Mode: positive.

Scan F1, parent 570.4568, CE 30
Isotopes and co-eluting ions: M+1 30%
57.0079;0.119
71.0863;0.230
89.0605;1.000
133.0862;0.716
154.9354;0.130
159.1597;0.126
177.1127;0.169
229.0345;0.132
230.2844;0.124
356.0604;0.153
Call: Ion C29H64NO9+, likely [M+NH4]+ of C29H60O9; structure open. Class: Organooxygen compounds. RT = 1.5 min.
Peaks: 71.0863: C5H11+; 89.0605: C4H9O2+; 133.0862: C6H13O3+; 177.1127: C8H17O4+
Ranked candidates for C29H60O9 [M+NH4]+: CCCCCCCCCCCCCOCCOCCOCCOCCOCCOCCOCCOCCO, p=10%; CCCCCCCCCCCCOCC(C)OCCOCCOCCOCCOCCOCCOCCO, p=3%; CC(C)CCCCCCCCCCOCCOCCOCCOCCOCCOCCOCCOCCO, p=3%; none of these, p=84%

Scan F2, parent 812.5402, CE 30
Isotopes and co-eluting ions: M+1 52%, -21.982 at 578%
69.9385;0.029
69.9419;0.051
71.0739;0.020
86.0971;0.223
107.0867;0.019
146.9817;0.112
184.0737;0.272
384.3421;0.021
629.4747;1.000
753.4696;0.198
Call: Ion formula C42H80NNaO10P+; adduct and structure open. Class: Glycerophospholipids. Another ion of the same compound would help confirm this. RT = 2.1 min.
Peaks: 86.0971: C5H12N+; 146.9817: C2H5NaO4P+; 629.4747: C39H66O4P+; 753.4696: C39H71NaO10P+

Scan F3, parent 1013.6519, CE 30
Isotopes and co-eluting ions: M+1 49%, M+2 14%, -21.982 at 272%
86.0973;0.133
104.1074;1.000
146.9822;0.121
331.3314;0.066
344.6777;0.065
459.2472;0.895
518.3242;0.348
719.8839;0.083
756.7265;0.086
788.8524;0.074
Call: Ion formula C48H100N2NaO14P2+; adduct and structure open. Class: Glycerophospholipids. RT = 1.4 min.
Peaks: 86.0973: C5H12N+; 104.1074: C5H14NO+; 146.9822: C2H5NaO4P+; 518.3242: C24H50NNaO7P+

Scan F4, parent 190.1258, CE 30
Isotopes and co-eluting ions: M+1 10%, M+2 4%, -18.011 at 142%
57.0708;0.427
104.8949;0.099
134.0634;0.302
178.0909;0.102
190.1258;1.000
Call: Ion formula C9H20NOS+; adduct and structure open. RT = 1.9 min.
Peaks: 57.0708: C4H9+; 134.0634: C5H12NOS+; 190.1258: C9H20NOS+ (precursor)

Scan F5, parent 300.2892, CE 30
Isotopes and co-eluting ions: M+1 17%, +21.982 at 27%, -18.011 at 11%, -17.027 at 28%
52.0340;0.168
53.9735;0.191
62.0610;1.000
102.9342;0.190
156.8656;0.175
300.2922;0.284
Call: NAE 16:0, C18H37NO2, [M+H]+; N-acylethanolamine by its class-specific fragments. RT = 1.8 min.
Peaks: 62.0610: C2H8NO+; 300.2922: C18H38NO2+ (precursor)

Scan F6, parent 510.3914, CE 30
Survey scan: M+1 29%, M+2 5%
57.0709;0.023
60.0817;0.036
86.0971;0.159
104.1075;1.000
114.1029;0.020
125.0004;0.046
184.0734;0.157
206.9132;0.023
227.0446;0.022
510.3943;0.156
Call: C26H56NO6P, seen as [M+H]+: LPC O-18:0. (ether lysophosphatidylcholine). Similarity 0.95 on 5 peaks. RT = 1.9 min.
Peaks: 57.0709: C4H9+; 60.0817: C3H10N+; 86.0971: C5H12N+; 104.1075: C5H14NO+; 125.0004: C2H6O4P+; 184.0734: C5H15NO4P+; 510.3943: C26H57NO6P+ (precursor)

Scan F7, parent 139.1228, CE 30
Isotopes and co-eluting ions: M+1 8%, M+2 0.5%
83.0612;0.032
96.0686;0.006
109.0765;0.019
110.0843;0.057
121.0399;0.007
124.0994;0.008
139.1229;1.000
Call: Ion C8H15N2+, likely [M+H]+ of C8H14N2; structure open. RT = 1.5 min.
Peaks: 83.0612: C4H7N2+; 109.0765: C6H9N2+; 139.1229: C8H15N2+ (precursor)

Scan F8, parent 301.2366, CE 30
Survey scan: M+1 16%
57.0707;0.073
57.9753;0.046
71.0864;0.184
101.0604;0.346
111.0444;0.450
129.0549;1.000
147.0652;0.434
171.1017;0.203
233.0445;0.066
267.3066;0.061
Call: Ion C17H33O4+, likely [M+H]+ of C17H32O4; structure open. Class: Fatty Acyls. RT = 2.3 min.
Peaks: 57.0707: C4H9+; 71.0864: C5H11+; 101.0604: C5H9O2+; 111.0444: C6H7O2+; 129.0549: C6H9O3+; 147.0652: C6H11O4+; 171.1017: C9H15O3+
Ranked candidates for C17H32O4 [M+H]+: 6-O-octan-2-yl 1-O-propyl hexanedioate, CCCCCCC(C)OC(=O)CCCCC(=O)OCCC, p=9%; 6-O-(2-ethylhexyl) 1-O-propyl hexanedioate, CCCCC(CC)COC(=O)CCCCC(=O)OCCC, p=8%; 6-O-octyl 1-O-propyl hexanedioate, CCCCCCCCOC(=O)CCCCC(=O)OCCC, p=5%; none of these, p=78%

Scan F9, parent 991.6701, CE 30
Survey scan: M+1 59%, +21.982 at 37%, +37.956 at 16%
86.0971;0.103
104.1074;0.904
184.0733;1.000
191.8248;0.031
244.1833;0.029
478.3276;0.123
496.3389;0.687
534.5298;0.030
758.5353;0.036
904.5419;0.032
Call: Ion formula C48H101N2O14P2+; adduct and structure open. Class: Glycerophospholipids. RT = 1.4 min.
Peaks: 86.0971: C5H12N+; 104.1074: C5H14NO+; 184.0733: C5H15NO4P+

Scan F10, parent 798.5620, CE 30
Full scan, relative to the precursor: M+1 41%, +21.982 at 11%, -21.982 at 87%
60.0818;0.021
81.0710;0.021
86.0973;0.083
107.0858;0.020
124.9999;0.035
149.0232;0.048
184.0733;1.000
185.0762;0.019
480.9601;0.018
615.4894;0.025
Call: Ion formula C42H82NNaO9P+; adduct and structure open. Class: Glycerophospholipids. Another ion of the same compound would help confirm this. RT = 2.3 min.
Peaks: 86.0973: C5H12N+; 149.0232: C8H5O3+

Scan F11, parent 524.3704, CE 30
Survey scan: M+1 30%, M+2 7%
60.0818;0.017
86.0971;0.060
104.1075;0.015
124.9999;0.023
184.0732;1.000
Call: Ion formula C26H55NO7P+; adduct and structure open. Class: Glycerophospholipids. RT = 1.7 min.
Peaks: 86.0971: C5H12N+; 184.0732: C9H12O4+•

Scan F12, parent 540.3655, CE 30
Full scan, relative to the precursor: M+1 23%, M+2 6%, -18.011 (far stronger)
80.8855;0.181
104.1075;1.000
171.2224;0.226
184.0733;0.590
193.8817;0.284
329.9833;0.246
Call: Ion formula C26H55NO8P+; adduct and structure open. Class: Glycerophospholipids. RT = 1.5 min.
Peaks: 104.1075: C5H14NO+; 184.0733: C5H15NO4P+

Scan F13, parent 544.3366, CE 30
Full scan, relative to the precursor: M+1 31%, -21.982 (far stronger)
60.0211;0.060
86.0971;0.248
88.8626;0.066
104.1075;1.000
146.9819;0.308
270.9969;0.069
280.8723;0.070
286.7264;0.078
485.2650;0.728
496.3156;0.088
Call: Ion C26H52NNaO7P+, likely [M+Na]+ of C26H52NO7P; structure open. Class: Glycerophospholipids. RT = 1.5 min.
Peaks: 86.0971: C5H12N+; 104.1075: C5H14NO+; 146.9819: C2H5NaO4P+; 485.2650: C23H43NaO7P+

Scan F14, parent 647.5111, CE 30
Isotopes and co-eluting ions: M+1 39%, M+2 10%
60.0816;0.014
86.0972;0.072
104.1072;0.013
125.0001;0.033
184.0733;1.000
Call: Level 3: SM 30:1;O2 | C35H71N2O6P | [M+H]+. RT = 2.3 min.
Peaks: 86.0972: C5H12N+; 184.0733: C5H15NO4P+

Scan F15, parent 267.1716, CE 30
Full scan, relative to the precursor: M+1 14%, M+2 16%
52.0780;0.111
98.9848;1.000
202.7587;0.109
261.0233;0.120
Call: Ion formula C12H28O4P+; adduct and structure open. Class: Organic phosphoric acids and derivatives. RT = 2.0 min.
Peaks: 98.9848: H4O4P+
Ranked candidates for C12H27O4P [M+H]+: Tributyl phosphate, CCCCOP(=O)(OCCCC)OCCCC, p=34%; Triisobutyl phosphate, CC(C)COP(=O)(OCC(C)C)OCC(C)C, p=7%; none of these, p=59%

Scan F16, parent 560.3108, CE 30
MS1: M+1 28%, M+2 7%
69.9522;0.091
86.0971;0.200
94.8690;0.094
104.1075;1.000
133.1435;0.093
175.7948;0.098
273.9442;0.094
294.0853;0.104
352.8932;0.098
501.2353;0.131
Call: [M+K]+ of LPC 18:1, C26H52NO7P. Another ion of the same compound would help confirm this. RT = 1.5 min.
Peaks: 86.0971: C5H12N+; 104.1075: C5H14NO+

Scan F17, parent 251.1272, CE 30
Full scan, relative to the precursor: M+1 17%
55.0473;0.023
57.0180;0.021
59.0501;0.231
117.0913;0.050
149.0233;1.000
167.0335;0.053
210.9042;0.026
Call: Ion C14H19O4+, likely [M+H]+ of C14H18O4; structure open. Class: Benzene and substituted derivatives. RT = 2.3 min.
Peaks: 59.0501: C3H7O+; 117.0913: C6H13O2+; 149.0233: C8H5O3+
Ranked candidates for C14H18O4 [M+H]+: Diisopropyl phthalate, CC(C)OC(=O)c1ccccc1C(=O)OC(C)C, p=17%; Dipropyl phthalate, CCCOC(=O)c1ccccc1C(=O)OCCC, p=7%; none of these, p=76%

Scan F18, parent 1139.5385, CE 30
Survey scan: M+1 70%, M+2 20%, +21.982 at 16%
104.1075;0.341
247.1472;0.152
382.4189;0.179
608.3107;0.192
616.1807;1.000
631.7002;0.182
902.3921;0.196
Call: No annotation. RT = 1.8 min

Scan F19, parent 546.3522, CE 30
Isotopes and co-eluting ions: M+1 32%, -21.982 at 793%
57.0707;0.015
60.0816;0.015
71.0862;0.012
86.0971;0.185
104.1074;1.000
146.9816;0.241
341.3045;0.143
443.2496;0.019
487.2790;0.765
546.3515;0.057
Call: C26H54NO7P, seen as [M+Na]+: LPC 18:0. Branching and the place of the chain on the backbone are not determined. (lysophosphatidylcholine). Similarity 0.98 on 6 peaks. RT = 1.7 min.
Peaks: 86.0971: C5H12N+; 104.1074: C5H14NO+; 146.9816: C2H5NaO4P+; 546.3515: C26H54NNaO7P+ (precursor)

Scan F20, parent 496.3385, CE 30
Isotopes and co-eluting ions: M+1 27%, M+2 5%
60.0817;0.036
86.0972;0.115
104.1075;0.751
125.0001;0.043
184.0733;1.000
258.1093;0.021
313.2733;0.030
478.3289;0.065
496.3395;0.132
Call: Level 3: LPC 16:0 | C24H50NO7P | [M+H]+. The spectrum gives chain length, not branching or attachment site. RT = 1.5 min.
Peaks: 86.0972: C5H12N+; 104.1075: C5H14NO+; 125.0001: C2H6O4P+; 184.0733: C5H15NO4P+; 496.3395: C24H51NO7P+ (precursor)

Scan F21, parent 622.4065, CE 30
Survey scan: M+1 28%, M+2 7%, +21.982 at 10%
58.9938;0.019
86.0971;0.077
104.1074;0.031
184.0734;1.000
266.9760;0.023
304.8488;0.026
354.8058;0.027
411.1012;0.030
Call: Ion C31H61NO9P+, likely [M]+ of C31H61NO9P; structure open. Class: Glycerophospholipids. RT = 1.8 min.
Peaks: 86.0971: C5H12N+; 184.0734: C5H15NO4P+

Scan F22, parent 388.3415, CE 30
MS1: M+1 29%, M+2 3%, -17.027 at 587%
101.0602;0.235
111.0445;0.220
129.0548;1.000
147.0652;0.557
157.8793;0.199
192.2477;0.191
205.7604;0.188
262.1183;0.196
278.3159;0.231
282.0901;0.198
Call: Ion formula C22H46NO4+; adduct and structure open. Class: Fatty Acyls. RT = 1.5 min.
Peaks: 101.0602: C5H9O2+; 111.0445: C6H7O2+; 129.0548: C6H9O3+; 147.0652: C6H11O4+
Ranked candidates for C22H42O4 [M+NH4]+: Di(2-ethylhexyl) adipate, CCCCC(CC)COC(=O)CCCCC(=O)OCC(CC)CCCC, p=30%; Dioctyl adipate, CCCCCCCCOC(=O)CCCCC(=O)OCCCCCCCC, p=11%; none of these, p=59%

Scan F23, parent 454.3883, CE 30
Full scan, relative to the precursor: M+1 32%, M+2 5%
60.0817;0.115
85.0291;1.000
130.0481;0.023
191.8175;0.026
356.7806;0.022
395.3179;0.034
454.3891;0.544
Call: Level 3: CAR 20:1 | C27H51NO4 | [M+H]+. The chain is known only by its carbons and double bonds. RT = 1.7 min.
Peaks: 60.0817: C3H10N+; 85.0291: C4H5O2+; 454.3891: C27H52NO4+ (precursor)

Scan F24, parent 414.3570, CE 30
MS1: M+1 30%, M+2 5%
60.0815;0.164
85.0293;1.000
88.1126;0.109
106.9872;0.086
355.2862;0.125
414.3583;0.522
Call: Fragments are those of a acylcarnitine. Mass fits CAR 17:0, C24H47NO4, as [M+H]+. RT = 1.5 min.
Peaks: 60.0815: C3H10N+; 85.0293: C4H5O2+; 88.1126: C5H14N+; 355.2862: C21H39O4+; 414.3583: C24H48NO4+ (precursor)

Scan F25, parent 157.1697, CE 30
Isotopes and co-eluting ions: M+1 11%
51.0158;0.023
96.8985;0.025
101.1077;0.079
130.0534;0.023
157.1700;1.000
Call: Ion formula C9H21N2+; adduct and structure open. RT = 2.3 min.
Peaks: 101.1077: C5H13N2+; 157.1700: C9H21N2+ (precursor)

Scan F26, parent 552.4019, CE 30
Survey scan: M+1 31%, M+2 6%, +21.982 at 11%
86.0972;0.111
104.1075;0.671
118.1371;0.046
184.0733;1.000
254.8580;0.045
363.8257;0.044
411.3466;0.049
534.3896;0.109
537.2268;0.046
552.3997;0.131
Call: Lipid: LPC 20:0 (C28H58NO7P, [M+H]+). The spectrum gives chain length, not branching or attachment site. RT = 2.0 min.
Peaks: 86.0972: C5H12N+; 104.1075: C5H14NO+; 184.0733: C5H15NO4P+; 552.3997: C28H59NO7P+ (precursor)

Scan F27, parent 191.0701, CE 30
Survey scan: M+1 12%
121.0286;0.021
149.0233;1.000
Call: Ion formula C11H11O3+; adduct and structure open. RT = 2.2 min.
Peaks: 149.0233: C8H5O3+
Ranked candidates for C11H12O4 [M+H-H2O]+: 2-propoxycarbonylbenzoic acid, CCCOC(=O)c1ccccc1C(=O)O, p=40%; none of these, p=60%

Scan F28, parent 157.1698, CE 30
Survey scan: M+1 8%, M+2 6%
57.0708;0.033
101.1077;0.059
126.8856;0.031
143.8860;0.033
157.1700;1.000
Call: Ion formula C9H21N2+; adduct and structure open. RT = 1.5 min.
Peaks: 57.0708: C4H9+; 101.1077: C5H13N2+; 157.1700: C9H21N2+ (precursor)

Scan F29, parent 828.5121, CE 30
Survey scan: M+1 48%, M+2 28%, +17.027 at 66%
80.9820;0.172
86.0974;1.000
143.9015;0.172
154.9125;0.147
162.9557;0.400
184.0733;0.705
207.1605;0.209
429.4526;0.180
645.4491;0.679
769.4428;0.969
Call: Ion formula C42H80KNO10P+; adduct and structure open. Class: Glycerophospholipids. Another ion of the same compound would help confirm this. RT = 2.1 min.
Peaks: 80.9820: HO5+; 86.0974: C5H12N+; 162.9557: C2H5KO4P+; 207.1605: C10H23O4+; 769.4428: C39H71KO10P+

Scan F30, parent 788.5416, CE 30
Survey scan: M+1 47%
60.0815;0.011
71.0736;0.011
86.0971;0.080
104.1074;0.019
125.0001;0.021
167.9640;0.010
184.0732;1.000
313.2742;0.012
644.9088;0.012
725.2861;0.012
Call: Ion formula C42H79NO10P+; adduct and structure open. Class: Glycerophospholipids. RT = 2.2 min.
Peaks: 86.0971: C5H12N+; 184.0732: C9H12O4+•

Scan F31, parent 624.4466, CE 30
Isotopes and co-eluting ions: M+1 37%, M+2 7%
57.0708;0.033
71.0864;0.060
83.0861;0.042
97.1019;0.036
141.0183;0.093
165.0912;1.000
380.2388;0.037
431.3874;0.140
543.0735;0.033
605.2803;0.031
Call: Ion C35H62NO8+, likely [M+NH4]+ of C35H58O8; structure open. Class: Prenol lipids. RT = 1.9 min.
Peaks: 71.0864: C5H11+; 83.0861: C6H11+; 141.0183: C6H5O4+; 165.0912: C10H13O2+
Ranked candidates for C35H58O8 [M+NH4]+: Cc1c(C)c2c(c(C)c1OC1OC(C(=O)O)C(O)C(O)C1O)CCC(C)(CCCC(C)CCCC(C)CCCC(C)C)O2 (in silico), p=21%; none of these, p=79%

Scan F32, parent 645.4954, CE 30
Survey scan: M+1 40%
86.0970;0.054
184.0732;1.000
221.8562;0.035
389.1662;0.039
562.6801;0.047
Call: Lipid: SM 30:2;O2 (C35H69N2O6P, [M+H]+). RT = 2.2 min.
Peaks: 86.0970: C5H12N+

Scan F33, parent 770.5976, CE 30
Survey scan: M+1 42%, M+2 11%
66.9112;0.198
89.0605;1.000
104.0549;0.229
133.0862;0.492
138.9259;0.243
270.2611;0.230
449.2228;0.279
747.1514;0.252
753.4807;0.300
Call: Unknown. RT = 2.0 min

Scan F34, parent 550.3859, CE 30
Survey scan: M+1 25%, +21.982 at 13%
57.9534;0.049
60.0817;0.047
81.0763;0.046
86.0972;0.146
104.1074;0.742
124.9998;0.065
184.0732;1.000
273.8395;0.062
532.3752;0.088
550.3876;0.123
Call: Level 3: LPC 20:1 | C28H56NO7P | [M+H]+. The chain is known only by its carbons and double bonds. RT = 1.8 min.
Peaks: 60.0817: C3H10N+; 86.0972: C5H12N+; 104.1074: C5H14NO+; 124.9998: C2H6O4P+; 184.0732: C9H12O4+•; 550.3876: C28H57NO7P+ (precursor)

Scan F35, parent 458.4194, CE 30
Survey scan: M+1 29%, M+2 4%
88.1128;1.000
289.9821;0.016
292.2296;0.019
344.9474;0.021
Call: Ion formula C27H56NO4+; adduct and structure open. RT = 2.3 min.
Peaks: 88.1128: C5H14N+

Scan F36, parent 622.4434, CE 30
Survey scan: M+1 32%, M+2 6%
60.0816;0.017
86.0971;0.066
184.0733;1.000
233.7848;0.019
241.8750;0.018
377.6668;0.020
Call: phosphatidylcholine; PC 24:0; C32H64NO8P; [M+H]+. Sum composition; the individual chains are not resolved. RT = 2.1 min.
Peaks: 86.0971: C5H12N+; 184.0733: C5H15NO4P+

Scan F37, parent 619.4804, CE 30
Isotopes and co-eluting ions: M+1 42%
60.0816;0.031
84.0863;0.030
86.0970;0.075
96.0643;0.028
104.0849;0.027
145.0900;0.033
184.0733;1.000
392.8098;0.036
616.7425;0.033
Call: Fragments are those of a sphingomyelin. Mass fits SM 28:1;O2, C33H67N2O6P, as [M+H]+. RT = 2.1 min.
Peaks: 86.0970: C5H12N+; 184.0733: C5H15NO4P+

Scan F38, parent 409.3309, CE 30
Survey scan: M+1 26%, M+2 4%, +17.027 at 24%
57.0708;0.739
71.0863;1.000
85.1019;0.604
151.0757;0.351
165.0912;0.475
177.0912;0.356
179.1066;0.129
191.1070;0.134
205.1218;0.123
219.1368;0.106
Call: Best ion formula, uncertain: C25H45O4+. Another ion of the same compound would help confirm this. RT = 1.5 min.
Peaks: 57.0708: C4H9+; 71.0863: C5H11+; 85.1019: C6H13+; 151.0757: C9H11O2+; 165.0912: C10H13O2+; 177.0912: C11H13O2+; 179.1066: C11H15O2+; 191.1070: C12H15O2+

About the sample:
Organism: Homo sapiens
Mass spectrometer: Thermo Q Exactive Orbitrap
Sample: material: whole blood; method: reversed-phase C18, positive mode; clinical group: maple syrup urine disease; extract: methanol; sample source: Whole blood; disease state: MSUD
Study: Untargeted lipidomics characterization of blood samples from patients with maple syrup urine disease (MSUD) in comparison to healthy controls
